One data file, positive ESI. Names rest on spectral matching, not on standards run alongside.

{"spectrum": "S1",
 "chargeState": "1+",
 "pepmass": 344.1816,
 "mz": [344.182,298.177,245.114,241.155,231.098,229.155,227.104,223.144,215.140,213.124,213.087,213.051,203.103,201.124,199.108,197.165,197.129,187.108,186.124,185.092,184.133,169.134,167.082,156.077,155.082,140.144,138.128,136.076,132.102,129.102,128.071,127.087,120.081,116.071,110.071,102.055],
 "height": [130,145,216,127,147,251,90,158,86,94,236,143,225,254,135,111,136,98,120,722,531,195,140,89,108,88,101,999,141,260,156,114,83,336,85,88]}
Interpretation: Composition C15H26N3O6+; not identified further. RT 105 s.
Assigned peaks: 102.055 = C4H8NO2+ | 110.071 = C5H8N3+ | 116.071 = C5H10NO2+ | 120.081 = C8H10N+ | 127.087 = C6H11N2O+ | 128.071 = C6H10NO2+ | 129.102 = C6H13N2O+ | 132.102 = C6H14NO2+ | 136.076 = C8H10NO+ | 138.128 = C9H16N+ | 140.144 = C9H18N+ | 155.082 = C7H11N2O2+ | 156.077 = C6H10N3O2+ | 167.082 = C8H11N2O2+ | 169.134 = C9H17N2O+ | 184.133 = C10H18NO2+ | 185.092 = C8H13N2O3+ | 186.124 = C8H16N3O2+ | 187.108 = C8H15N2O3+ | 197.129 = C10H17N2O2+ | 197.165 = C11H21N2O+ | 199.108 = C9H15N2O3+ | 203.103 = C8H15N2O4+ | 213.051 = C8H9N2O5+ | 213.087 = C9H13N2O4+ | 213.124 = C10H17N2O3+ | 215.140 = C10H19N2O3+ | 223.144 = C12H19N2O2+ | 229.155 = C11H21N2O3+ | 231.098 = C9H15N2O5+ | 241.155 = C12H21N2O3+ | 245.114 = C10H17N2O5+ | 298.177 = C14H24N3O4+ | 344.182 = precursor

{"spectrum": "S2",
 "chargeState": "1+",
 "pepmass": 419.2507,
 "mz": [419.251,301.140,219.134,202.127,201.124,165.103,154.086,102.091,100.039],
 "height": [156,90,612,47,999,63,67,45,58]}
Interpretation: Ion C18H35N4O7+, likely [M+H]+ of C18H34N4O7; structure open. Likely class: Fatty Acyls. RT 105 s.
Chance of each structure for C18H34N4O7 [M+H]+: 50% bisucaberin B, NCCCCCN(O)C(=O)CCC(=O)NCCCCCN(O)C(=O)CCC(=O)O | 50% other
Assigned peaks: 100.039 = C4H6NO2+ | 102.091 = C5H12NO+ | 154.086 = C8H12NO2+ | 165.103 = C9H13N2O+ | 219.134 = C9H19N2O4+ | 301.140 = C13H21N2O6+ | 419.251 = precursor

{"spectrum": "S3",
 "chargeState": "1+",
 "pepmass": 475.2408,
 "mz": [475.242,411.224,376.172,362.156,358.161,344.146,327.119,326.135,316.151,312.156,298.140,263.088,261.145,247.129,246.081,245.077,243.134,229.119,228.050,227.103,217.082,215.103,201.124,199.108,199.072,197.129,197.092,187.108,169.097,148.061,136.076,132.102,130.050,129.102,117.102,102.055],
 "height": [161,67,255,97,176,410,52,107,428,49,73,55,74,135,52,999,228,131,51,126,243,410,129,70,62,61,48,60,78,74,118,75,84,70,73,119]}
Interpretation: Ion C20H35N4O9+, likely [M+H]+ of C20H34N4O9; structure open. RT 106 s.
Assigned peaks: 102.055 = C4H8NO2+ | 117.102 = C5H13N2O+ | 129.102 = C6H13N2O+ | 130.050 = C5H8NO3+ | 132.102 = C6H14NO2+ | 136.076 = C8H10NO+ | 148.061 = C5H10NO4+ | 169.097 = C8H13N2O2+ | 187.108 = C8H15N2O3+ | 197.092 = C9H13N2O3+ | 197.129 = C10H17N2O2+ | 199.072 = C8H11N2O4+ | 199.108 = C9H15N2O3+ | 215.103 = C9H15N2O4+ | 217.082 = C8H13N2O5+ | 227.103 = C10H15N2O4+ | 228.050 = C9H10NO6+ | 229.119 = C10H17N2O4+ | 243.134 = C11H19N2O4+ | 245.077 = C9H13N2O6+ | 247.129 = C10H19N2O5+ | 261.145 = C11H21N2O5+ | 263.088 = C9H15N2O7+ | 298.140 = C13H20N3O5+ | 312.156 = C14H22N3O5+ | 316.151 = C13H22N3O6+ | 326.135 = C14H20N3O6+ | 327.119 = C14H19N2O7+ | 344.146 = C14H22N3O7+ | 358.161 = C15H24N3O7+ | 362.156 = C14H24N3O8+ | 376.172 = C15H26N3O8+ | 411.224 = C19H31N4O6+ | 475.242 = precursor

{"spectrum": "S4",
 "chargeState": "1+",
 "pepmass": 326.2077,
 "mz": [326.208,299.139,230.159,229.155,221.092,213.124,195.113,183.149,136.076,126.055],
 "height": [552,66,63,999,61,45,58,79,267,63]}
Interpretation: Ion C16H28N3O4+, likely [M+H]+ of C16H27N3O4; structure open. RT 107 s.
Assigned peaks: 126.055 = C6H8NO2+ | 136.076 = C8H10NO+ | 183.149 = C10H19N2O+ | 195.113 = C10H15N2O2+ | 213.124 = C10H17N2O3+ | 229.155 = C11H21N2O3+ | 326.208 = precursor

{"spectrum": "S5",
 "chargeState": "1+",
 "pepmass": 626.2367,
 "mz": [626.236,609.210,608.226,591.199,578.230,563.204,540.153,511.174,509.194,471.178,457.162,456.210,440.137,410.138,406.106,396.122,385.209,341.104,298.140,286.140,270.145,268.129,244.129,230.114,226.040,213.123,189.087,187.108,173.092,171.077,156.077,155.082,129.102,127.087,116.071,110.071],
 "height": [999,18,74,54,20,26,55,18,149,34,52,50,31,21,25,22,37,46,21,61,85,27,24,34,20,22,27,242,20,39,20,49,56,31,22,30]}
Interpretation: Level 4: C29H32FN7O8 | [M+H]+. RT 108 s.
Assigned peaks: 110.071 = C5H8N3+ | 116.071 = C5H10NO2+ | 127.087 = C6H11N2O+ | 129.102 = C6H13N2O+ | 155.082 = C7H11N2O2+ | 173.092 = C7H13N2O3+ | 187.108 = C8H15N2O3+ | 189.087 = C7H13N2O4+ | 213.123 = C10H17N2O3+ | 230.114 = C9H16N3O4+ | 244.129 = C10H18N3O4+ | 268.129 = C12H18N3O4+ | 270.145 = C12H20N3O4+ | 396.122 = C18H15FN7O3+ | 440.137 = C21H19FN5O5+ | 540.153 = C25H23FN5O8+ | 563.204 = C28H28FN6O6+ | 591.199 = C29H28FN6O7+ | 608.226 = C29H31FN7O7+ | 609.210 = C29H30FN6O8+ | 626.236 = precursor

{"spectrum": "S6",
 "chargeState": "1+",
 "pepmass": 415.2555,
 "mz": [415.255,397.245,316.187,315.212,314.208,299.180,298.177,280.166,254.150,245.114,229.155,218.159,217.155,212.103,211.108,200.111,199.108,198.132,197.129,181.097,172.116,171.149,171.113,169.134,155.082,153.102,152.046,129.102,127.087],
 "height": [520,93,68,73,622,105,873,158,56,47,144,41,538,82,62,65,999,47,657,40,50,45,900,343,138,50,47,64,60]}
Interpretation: Ion C19H35N4O6+, likely [M+H]+ of C19H34N4O6; structure open. Likely class: Polypeptides. RT 108 s.
Chance of each structure for C19H34N4O6 [M+H]+: 18% CC(C)C(NC(=O)C(NC(=O)C1CCCN1C(=O)C(N)C(C)O)C(C)C)C(=O)O (in silico) | 82% other
Assigned peaks: 127.087 = C6H11N2O+ | 129.102 = C6H13N2O+ | 152.046 = C6H6N3O2+ | 153.102 = C8H13N2O+ | 155.082 = C7H11N2O2+ | 169.134 = C9H17N2O+ | 171.113 = C8H15N2O2+ | 171.149 = C9H19N2O+ | 181.097 = C9H13N2O2+ | 197.129 = C10H17N2O2+ | 199.108 = C9H15N2O3+ | 211.108 = C10H15N2O3+ | 212.103 = C9H14N3O3+ | 217.155 = C10H21N2O3+ | 229.155 = C11H21N2O3+ | 245.114 = C10H17N2O5+ | 254.150 = C12H20N3O3+ | 280.166 = C14H22N3O3+ | 298.177 = C14H24N3O4+ | 314.208 = C15H28N3O4+ | 316.187 = C14H26N3O5+ | 397.245 = C19H33N4O5+ | 415.255 = precursor

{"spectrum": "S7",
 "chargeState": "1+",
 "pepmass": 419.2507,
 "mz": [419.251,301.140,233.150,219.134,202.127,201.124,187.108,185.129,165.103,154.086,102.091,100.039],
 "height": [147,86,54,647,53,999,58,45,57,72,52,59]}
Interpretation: Ion C18H35N4O7+, likely [M+H]+ of C18H34N4O7; structure open. Likely class: Fatty Acyls. RT 111 s.
Chance of each structure for C18H34N4O7 [M+H]+: 50% bisucaberin B, NCCCCCN(O)C(=O)CCC(=O)NCCCCCN(O)C(=O)CCC(=O)O | 50% other
Assigned peaks: 100.039 = C4H6NO2+ | 102.091 = C5H12NO+ | 154.086 = C8H12NO2+ | 165.103 = C9H13N2O+ | 185.129 = C9H17N2O2+ | 187.108 = C8H15N2O3+ | 219.134 = C9H19N2O4+ | 233.150 = C10H21N2O4+ | 301.140 = C13H21N2O6+ | 419.251 = precursor

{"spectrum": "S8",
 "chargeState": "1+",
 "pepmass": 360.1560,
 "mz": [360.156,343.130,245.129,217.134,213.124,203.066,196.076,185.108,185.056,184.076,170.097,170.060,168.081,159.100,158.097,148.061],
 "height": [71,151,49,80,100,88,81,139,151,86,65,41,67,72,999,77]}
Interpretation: Ion C18H22N3O5+, likely [M+H]+ of C18H21N3O5; structure open. RT 111 s.
Chance of each structure for C18H21N3O5 [M+H]+: 14% CC1NC(C(=O)NC(CCC(=O)O)C(=O)O)Cc2c1[nH]c1ccccc21 (in silico) | 86% other
Assigned peaks: 148.061 = C5H10NO4+ | 158.097 = C11H12N+ | 168.081 = C12H10N+ | 170.060 = C11H8NO+ | 170.097 = C12H12N+ | 184.076 = C12H10NO+ | 185.056 = C7H9N2O4+ | 185.108 = C12H13N2+ | 196.076 = C13H10NO+ | 203.066 = C7H11N2O5+ | 213.124 = C10H17N2O3+ | 217.134 = C13H17N2O+ | 245.129 = C14H17N2O2+ | 343.130 = C18H19N2O5+ | 360.156 = precursor

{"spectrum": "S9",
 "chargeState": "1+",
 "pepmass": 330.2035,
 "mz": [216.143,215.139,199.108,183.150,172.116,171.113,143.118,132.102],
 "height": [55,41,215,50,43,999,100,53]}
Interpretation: Ion C15H28N3O5+, likely [M+H]+ of C15H27N3O5; structure open. RT 114 s.
Assigned peaks: 132.102 = C6H14NO2+ | 143.118 = C7H15N2O+ | 171.113 = C8H15N2O2+ | 183.150 = C10H19N2O+ | 199.108 = C9H15N2O3+ | 215.139 = C10H19N2O3+

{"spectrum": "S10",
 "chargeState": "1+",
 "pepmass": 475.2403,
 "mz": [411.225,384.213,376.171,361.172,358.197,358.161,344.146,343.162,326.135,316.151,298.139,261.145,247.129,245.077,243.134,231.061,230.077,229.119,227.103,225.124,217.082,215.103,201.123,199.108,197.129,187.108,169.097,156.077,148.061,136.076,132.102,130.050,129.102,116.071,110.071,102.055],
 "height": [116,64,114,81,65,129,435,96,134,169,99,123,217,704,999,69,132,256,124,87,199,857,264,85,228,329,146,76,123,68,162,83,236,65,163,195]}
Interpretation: Ion C20H35N4O9+, likely [M+H]+ of C20H34N4O9; structure open. Likely class: Polypeptides. RT 117 s.
Assigned peaks: 102.055 = C4H8NO2+ | 110.071 = C5H8N3+ | 116.071 = C5H10NO2+ | 129.102 = C6H13N2O+ | 130.050 = C5H8NO3+ | 132.102 = C6H14NO2+ | 136.076 = C8H10NO+ | 148.061 = C5H10NO4+ | 156.077 = C6H10N3O2+ | 169.097 = C8H13N2O2+ | 187.108 = C8H15N2O3+ | 197.129 = C10H17N2O2+ | 199.108 = C9H15N2O3+ | 215.103 = C9H15N2O4+ | 217.082 = C8H13N2O5+ | 225.124 = C11H17N2O3+ | 227.103 = C10H15N2O4+ | 229.119 = C10H17N2O4+ | 230.077 = C8H12N3O5+ | 231.061 = C8H11N2O6+ | 243.134 = C11H19N2O4+ | 245.077 = C9H13N2O6+ | 247.129 = C10H19N2O5+ | 261.145 = C11H21N2O5+ | 298.139 = C13H20N3O5+ | 316.151 = C13H22N3O6+ | 326.135 = C14H20N3O6+ | 343.162 = C14H23N4O6+ | 344.146 = C14H22N3O7+ | 358.161 = C15H24N3O7+ | 358.197 = C16H28N3O6+ | 361.172 = C14H25N4O7+ | 376.171 = C15H26N3O8+ | 384.213 = C18H30N3O6+ | 411.225 = C19H31N4O6+

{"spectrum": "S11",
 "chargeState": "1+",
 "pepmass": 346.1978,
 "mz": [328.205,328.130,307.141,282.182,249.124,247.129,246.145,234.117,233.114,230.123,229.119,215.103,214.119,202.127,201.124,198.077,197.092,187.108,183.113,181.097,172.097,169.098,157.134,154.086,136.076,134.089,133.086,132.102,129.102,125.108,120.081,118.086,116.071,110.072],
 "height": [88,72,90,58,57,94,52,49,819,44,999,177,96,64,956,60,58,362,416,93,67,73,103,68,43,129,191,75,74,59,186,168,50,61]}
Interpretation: Ion C15H28N3O6+, likely [M+H]+ of C15H27N3O6; structure open. RT 118 s.
Assigned peaks: 110.072 = C5H8N3+ | 116.071 = C5H10NO2+ | 118.086 = C5H12NO2+ | 120.081 = C8H10N+ | 125.108 = C7H13N2+ | 129.102 = C6H13N2O+ | 132.102 = C6H14NO2+ | 133.086 = C6H13O3+ | 136.076 = C8H10NO+ | 154.086 = C8H12NO2+ | 157.134 = C8H17N2O+ | 169.098 = C8H13N2O2+ | 172.097 = C8H14NO3+ | 181.097 = C9H13N2O2+ | 183.113 = C9H15N2O2+ | 187.108 = C8H15N2O3+ | 197.092 = C9H13N2O3+ | 198.077 = C9H12NO4+ | 214.119 = C9H16N3O3+ | 215.103 = C9H15N2O4+ | 229.119 = C10H17N2O4+ | 233.114 = C9H17N2O5+ | 246.145 = C10H20N3O4+ | 247.129 = C10H19N2O5+ | 249.124 = C13H17N2O3+ | 282.182 = C14H24N3O3+

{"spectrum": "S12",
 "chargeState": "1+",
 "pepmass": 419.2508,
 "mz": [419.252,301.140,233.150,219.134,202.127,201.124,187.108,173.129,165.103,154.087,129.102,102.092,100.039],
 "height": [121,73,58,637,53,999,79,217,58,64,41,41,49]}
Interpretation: Ion C18H35N4O7+, likely [M+H]+ of C18H34N4O7; structure open. RT 118 s.
Chance of each structure for C18H34N4O7 [M+H]+: 50% bisucaberin B, NCCCCCN(O)C(=O)CCC(=O)NCCCCCN(O)C(=O)CCC(=O)O | 50% other
Assigned peaks: 100.039 = C4H6NO2+ | 102.092 = C5H12NO+ | 129.102 = C6H13N2O+ | 154.087 = C8H12NO2+ | 165.103 = C9H13N2O+ | 173.129 = C8H17N2O2+ | 187.108 = C8H15N2O3+ | 219.134 = C9H19N2O4+ | 233.150 = C10H21N2O4+ | 301.140 = C13H21N2O6+ | 419.252 = precursor

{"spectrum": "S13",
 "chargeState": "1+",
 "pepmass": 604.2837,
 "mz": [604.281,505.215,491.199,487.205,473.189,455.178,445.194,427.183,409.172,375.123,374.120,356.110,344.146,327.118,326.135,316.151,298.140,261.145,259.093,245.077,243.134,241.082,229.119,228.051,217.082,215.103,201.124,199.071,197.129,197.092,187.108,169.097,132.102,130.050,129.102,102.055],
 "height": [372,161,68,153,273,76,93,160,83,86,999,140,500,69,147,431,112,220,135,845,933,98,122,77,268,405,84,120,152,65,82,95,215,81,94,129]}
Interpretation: Ion C25H42N5O12+, likely [M+H]+ of C25H41N5O12; structure open. Likely class: Carboxylic acids and derivatives. RT 118 s.
Assigned peaks: 102.055 = C4H8NO2+ | 129.102 = C6H13N2O+ | 130.050 = C5H8NO3+ | 132.102 = C6H14NO2+ | 169.097 = C8H13N2O2+ | 187.108 = C8H15N2O3+ | 197.092 = C9H13N2O3+ | 197.129 = C10H17N2O2+ | 199.071 = C8H11N2O4+ | 215.103 = C9H15N2O4+ | 217.082 = C8H13N2O5+ | 228.051 = C9H10NO6+ | 229.119 = C10H17N2O4+ | 241.082 = C10H13N2O5+ | 243.134 = C11H19N2O4+ | 245.077 = C9H13N2O6+ | 259.093 = C10H15N2O6+ | 261.145 = C11H21N2O5+ | 298.140 = C13H20N3O5+ | 316.151 = C13H22N3O6+ | 326.135 = C14H20N3O6+ | 327.118 = C14H19N2O7+ | 344.146 = C14H22N3O7+ | 356.110 = C14H18N3O8+ | 374.120 = C14H20N3O9+ | 445.194 = C18H29N4O9+ | 455.178 = C19H27N4O9+ | 473.189 = C19H29N4O10+ | 487.205 = C20H31N4O10+ | 491.199 = C19H31N4O11+ | 505.215 = C20H33N4O11+ | 604.281 = precursor

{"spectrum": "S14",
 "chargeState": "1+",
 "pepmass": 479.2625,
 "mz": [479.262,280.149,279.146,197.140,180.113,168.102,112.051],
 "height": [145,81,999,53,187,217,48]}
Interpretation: No confident match or formula. RT 124 s.

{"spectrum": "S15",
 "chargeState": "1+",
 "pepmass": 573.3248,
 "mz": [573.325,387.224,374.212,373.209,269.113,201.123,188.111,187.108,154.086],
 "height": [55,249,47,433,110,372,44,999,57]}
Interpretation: Putatively 1,11,21-trihydroxy-1,6,11,16,21,26-hexazacyclohentriacontane-2,5,12,15,22,25-hexone (C25H44N6O9, [M+H]+): N1CCCCCN(O)C(=O)CCC(=O)NCCCCN(O)C(=O)CCC(=O)NCCCCN(O)C(=O)CCC1=O. RT 128 s.
Assigned peaks: 154.086 = C8H12NO2+ | 187.108 = C8H15N2O3+ | 269.113 = C12H17N2O5+ | 373.209 = C16H29N4O6+ | 387.224 = C17H31N4O6+ | 573.325 = precursor

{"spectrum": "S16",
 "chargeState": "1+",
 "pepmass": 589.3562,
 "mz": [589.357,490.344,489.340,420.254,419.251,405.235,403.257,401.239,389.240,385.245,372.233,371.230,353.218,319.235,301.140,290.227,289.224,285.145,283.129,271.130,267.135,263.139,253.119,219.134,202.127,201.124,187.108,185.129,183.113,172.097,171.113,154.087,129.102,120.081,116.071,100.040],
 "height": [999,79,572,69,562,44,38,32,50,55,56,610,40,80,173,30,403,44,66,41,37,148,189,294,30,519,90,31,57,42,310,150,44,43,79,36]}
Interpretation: Ion C26H49N6O9+, likely [M+H]+ of C26H48N6O9; structure open. RT 128 s.
Assigned peaks: 100.040 = C4H6NO2+ | 116.071 = C5H10NO2+ | 120.081 = C8H10N+ | 129.102 = C6H13N2O+ | 154.087 = C8H12NO2+ | 171.113 = C8H15N2O2+ | 172.097 = C8H14NO3+ | 183.113 = C9H15N2O2+ | 185.129 = C9H17N2O2+ | 187.108 = C8H15N2O3+ | 219.134 = C9H19N2O4+ | 253.119 = C12H17N2O4+ | 263.139 = C14H19N2O3+ | 283.129 = C13H19N2O5+ | 289.224 = C13H29N4O3+ | 301.140 = C13H21N2O6+ | 319.235 = C14H31N4O4+ | 371.230 = C17H31N4O5+ | 389.240 = C17H33N4O6+ | 401.239 = C18H33N4O6+ | 405.235 = C17H33N4O7+ | 419.251 = C18H35N4O7+ | 489.340 = C22H45N6O6+ | 589.357 = precursor

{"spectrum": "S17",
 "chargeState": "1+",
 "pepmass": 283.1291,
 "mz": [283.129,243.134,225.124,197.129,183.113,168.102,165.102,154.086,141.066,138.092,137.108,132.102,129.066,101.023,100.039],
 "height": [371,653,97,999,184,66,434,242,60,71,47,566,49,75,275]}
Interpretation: Composition C13H19N2O5+; not identified further. RT 131 s.
Assigned peaks: 100.039 = C4H6NO2+ | 101.023 = C4H5O3+ | 129.066 = C5H9N2O2+ | 132.102 = C6H14NO2+ | 137.108 = C8H13N2+ | 138.092 = C8H12NO+ | 141.066 = C6H9N2O2+ | 154.086 = C8H12NO2+ | 165.102 = C9H13N2O+ | 168.102 = C9H14NO2+ | 183.113 = C9H15N2O2+ | 197.129 = C10H17N2O2+ | 225.124 = C11H17N2O3+ | 283.129 = precursor

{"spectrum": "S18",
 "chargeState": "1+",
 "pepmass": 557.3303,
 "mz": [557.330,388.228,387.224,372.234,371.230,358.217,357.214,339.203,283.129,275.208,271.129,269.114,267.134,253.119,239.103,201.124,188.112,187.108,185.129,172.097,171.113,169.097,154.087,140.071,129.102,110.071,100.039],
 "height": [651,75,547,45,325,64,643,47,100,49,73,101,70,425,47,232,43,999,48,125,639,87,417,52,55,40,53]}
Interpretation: Ion C25H45N6O8+, likely [M+H]+ of C25H44N6O8; structure open. RT 131 s.
Assigned peaks: 100.039 = C4H6NO2+ | 110.071 = C5H8N3+ | 129.102 = C6H13N2O+ | 140.071 = C7H10NO2+ | 154.087 = C8H12NO2+ | 169.097 = C8H13N2O2+ | 171.113 = C8H15N2O2+ | 172.097 = C8H14NO3+ | 185.129 = C9H17N2O2+ | 187.108 = C8H15N2O3+ | 239.103 = C11H15N2O4+ | 253.119 = C12H17N2O4+ | 267.134 = C13H19N2O4+ | 269.114 = C12H17N2O5+ | 271.129 = C12H19N2O5+ | 275.208 = C12H27N4O3+ | 283.129 = C13H19N2O5+ | 339.203 = C16H27N4O4+ | 357.214 = C16H29N4O5+ | 371.230 = C17H31N4O5+ | 387.224 = C17H31N4O6+ | 557.330 = precursor

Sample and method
Species: Streptomyces sp. CF124
Acquired on: Q Exactive
Preparation in this study: Culture supernatant dried, extracted with methanol:water 1:1; reverse phase C18 LC-MS/MS on Q Exactive, positive electrospray ionization.
Strain: Streptomyces sp. CF124
Material: culture supernatant
Medium: R2A
Extract: methanol-water (1:1)
Method: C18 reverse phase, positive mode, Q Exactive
Project: Populus trees 153 microbial isolates
MassIVE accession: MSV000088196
